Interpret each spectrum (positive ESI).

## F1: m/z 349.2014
strong (>30%): 107.086 [C8H11+] 167.107 [C10H15O2+ (loss of C10H14O3)] 202.094 267.174 [C19H23O+ (loss of CH6O4)] 285.184 [C19H25O2+ (loss of CH2O2 + H2O)] 303.195 [C19H27O3+ (loss of CH2O2)] 330.174 331.190 [C20H27O4+ (loss of H2O)] 349.202 [C20H29O5+ precursor]
medium (5-30%): 95.086 [C7H11+]
Result: Composition C20H29O5+; not identified further. Eluted at 167 s.

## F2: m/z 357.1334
strong (>30%): 137.060 [C8H9O2+] 307.096 [C19H15O4+ (loss of CH6O2)]
medium (5-30%): 161.060 [C10H9O2+ (loss of C10H12O4)] 165.055 [C9H9O3+ (loss of C11H12O3)] 203.070 [C12H11O3+ (loss of C8H10O3)] 272.104 [C16H16O4+•] 277.086 [C18H13O3+ (loss of C2H8O3)] 289.086 [C19H13O3+ (loss of CH8O3)] 321.112 [C20H17O4+ (loss of 2 H2O)] 339.123 [C20H19O5+ (loss of H2O)]
Result: Composition C20H21O6+; not identified further. Eluted at 168 s.

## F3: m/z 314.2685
strong (>30%): 81.070 [C6H9+] 95.086 [C7H11+] 109.101 [C8H13+] 269.190 279.231 [C18H31O2+ (loss of H2O + NH3)] 314.269 [C18H36NO3+ precursor]
medium (5-30%): 67.055 [C5H7+] 71.049 [C4H7O+] 121.101 123.117 [C9H15+ (loss of C9H21NO3)]
Result: Composition C18H36NO3+; not identified further. Eluted at 169 s.

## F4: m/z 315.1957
strong (>30%): 81.070 [C6H9+] 95.086 [C7H11+] 109.101 [C8H13+] 251.181 [C19H23+ (loss of CH2O2 + H2O)] 269.190 [C19H25O+ (loss of CH2O2)] 279.231 315.197 [C20H27O3+ precursor]
medium (5-30%): 145.101 297.149 297.184 [C20H25O2+ (loss of H2O)]
Result: Composition C20H27O3+; not identified further. Eluted at 170 s.

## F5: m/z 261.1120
strong (>30%): 243.102 [C15H15O3+ (loss of H2O)] 261.112 [C15H17O4+ precursor]
medium (5-30%): 81.070 [C6H9+ (loss of C9H8O4)] 95.086 [C7H11+ (loss of C8H6O4)] 107.086 [C8H11+ (loss of C7H6O4)] 119.086 [C9H11+ (loss of C6H6O4)] 133.101 189.164 197.096 [C14H13O+ (loss of CH2O2 + H2O)] 243.174
Result: Composition C15H17O4+; not identified further. Eluted at 171 s.

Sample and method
Source given for the study: environmental samples
Mass spectrometer: Q Exactive
Preparation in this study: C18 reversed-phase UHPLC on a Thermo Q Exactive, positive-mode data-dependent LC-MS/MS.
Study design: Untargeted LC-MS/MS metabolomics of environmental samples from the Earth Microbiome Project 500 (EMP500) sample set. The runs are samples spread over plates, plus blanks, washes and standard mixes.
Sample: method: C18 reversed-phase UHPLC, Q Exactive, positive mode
Study: EMP 500 Metabolomics
Tags: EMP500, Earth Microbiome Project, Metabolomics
